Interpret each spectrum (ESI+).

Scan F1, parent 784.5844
784.5784 14 [precursor]
740.7018 3
684.5912 3
649.5342 3
647.5864 3
618.3807 4
504.3598 3
367.1098 3
345.4037 3
327.9381 3
248.2362 3
248.1140 3
247.1678 6 [C16H23O2+]
247.1469 3
247.1125 7 [C18H15O+]
216.1160 3
210.1122 3
190.1168 4
185.0751 12
184.0718 100
164.0143 3
146.9816 4
144.0777 4
138.0529 3
135.0818 4
126.0588 3
124.9965 4
98.0362 4
-> Ion formula C44H83NO8P+; adduct and structure open. Class: Glycerophospholipids. (p = 0.99). Retention time: 796 s.

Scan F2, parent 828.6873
811.6779 10
810.6789 19
689.6320 12
688.6409 9
687.6050 6 [C41H84O5P+ (C7H11NO2 lost)]
685.6035 6
649.6326 7
648.6252 31 [C42H82NO3+ (C6H13O4P lost)]
631.6193 14 [C46H79+ (C2H16NO7P lost)]
630.6137 22 [C42H80NO2+ (C6H15O5P lost)]
619.6183 10 [C45H79+]
592.3187 6
564.0392 6
474.4207 6
282.2793 11 [C18H36NO+]
267.2950 6
266.2850 8 [C18H36N+]
265.2717 16
264.2675 45 [C18H34N+]
229.1197 6 [C8H22O5P+]
186.0818 6
185.0831 7
184.0721 100
183.9242 7
145.0742 7
109.0998 6
98.9832 7 [H4O4P+]
53.9776 6
-> [M+H]+ of PC O-40:2, C48H94NO7P (rule-based lipid annotation). Retention time: 724 s.

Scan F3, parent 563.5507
561.4504 13
561.4101 12
560.5883 12
521.4128 12
520.5915 11
502.4028 19
501.3844 18
335.3305 11 [C23H43O+]
325.3214 13 [C20H41N2O+]
309.2982 27
308.2936 97 [C20H38NO+]
307.3144 24
299.3011 40
297.2969 12
296.2914 13
286.3111 17 [C18H40NO+]
285.1835 15
283.2854 23
282.3392 12
282.3151 15 [C19H40N+]
282.2788 100 [C18H36NO+]
267.1982 11
254.2859 11
149.1297 11
125.1279 11
124.0163 11
109.1007 11 [C8H13+]
95.0849 11 [C7H11+]
-> Ion formula C36H71N2O2+; adduct and structure open. (p = 0.96). Retention time: 657 s.

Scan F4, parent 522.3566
480.2077 7
377.1576 8
366.8636 10
361.9875 9
341.3238 8
340.2863 11 [C20H38NO3+ (C6H15O4P lost)]
339.2905 27 [C21H39O3+ (C5H14NO4P lost)]
338.1801 9
334.2037 8
321.2425 7
288.1391 7
286.0374 8
279.1980 13 [C20H25N+•]
272.1507 7
251.1583 8
240.1055 7
211.0563 7
195.1081 8
185.0758 7
184.0730 100
167.9743 7
137.1301 7
124.9970 8
111.0859 8
104.1092 7
98.9855 8
97.1039 9
93.0703 8 [C7H9+]
-> Ion formula C26H53NO7P+; adduct and structure open. Class: Glycerophospholipids. (p = 0.96). Retention time: 401 s.

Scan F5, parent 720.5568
718.8068 6
605.5396 5
603.5484 4
578.5189 8
577.5948 4
577.5210 14 [C37H69O4+ (C2H10NO4P lost)]
576.5327 5 [C37H70NO3+ (C2H9O5P lost)]
497.3540 4
494.5696 6
466.5202 4
454.2908 4
427.4688 4
420.7594 4
355.2673 4
265.2457 5
264.2657 6
263.1552 4
216.1251 5
213.1144 7
185.0768 17
184.1047 8
184.0736 100
181.0996 5 [C7H18O3P+]
166.0857 5 [C9H12NO2+]
147.1144 4
135.1167 4 [C10H15+]
109.1001 4 [C8H13+]
98.9853 6
-> Lipid: PC 31:0 (C39H78NO8P, [M+H]+). Retention time: 791 s.

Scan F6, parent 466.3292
464.3079 8
463.2977 9
449.3150 8
376.3816 9
341.2242 9
339.2882 9 [C21H39O3+ (C2H10NO3P lost)]
313.3272 8
312.3265 26 [C20H42NO+ (C3H7O5P lost)]
307.3023 8
296.3133 12
295.3171 42
294.3145 100 [C20H40N+ (C3H9O6P lost)]
293.7297 8
283.1783 9
247.1950 9
207.1325 8
197.1152 8
184.0714 15
177.1078 12
173.1270 8
155.0083 8
142.0997 10
137.0717 8
133.0854 18
108.0686 11
98.9894 8
98.0955 9 [C6H12N+]
95.0850 9 [C7H11+]
-> Ion formula C23H49NO6P+; adduct and structure open. Class: Glycerophospholipids. (p = 0.96). Retention time: 457 s.

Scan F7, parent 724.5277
722.6729 22
720.4810 14
685.4315 17
664.4647 14
662.6316 13
587.5392 14 [C39H71O3+ (C2H4NO4P lost)]
585.5331 16
583.5006 25
495.5699 14
428.3413 15
403.3657 13
369.3615 14
364.2607 43
362.2770 28
361.2724 100 [C23H37O3+]
337.2720 34 [C21H37O3+]
334.3089 13 [C22H40NO+]
285.2376 21
279.2697 23 [C19H35O+]
278.1714 13
261.2855 13
184.0740 29
181.1294 13
161.1331 22 [C12H17+]
151.1515 24
129.0512 15
111.1131 13
101.0809 15
-> Ion formula C41H75NO7P+; adduct and structure open. (p = 0.90). Retention time: 629 s.

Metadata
Species named by the depositors: Pseudomonas aeruginosa group
MS platform: maXis
Health: cystic fibrosis
Setting: pH 5.5
Material: sputum culture in artificial CF medium
Title: WinCF pH Experiments
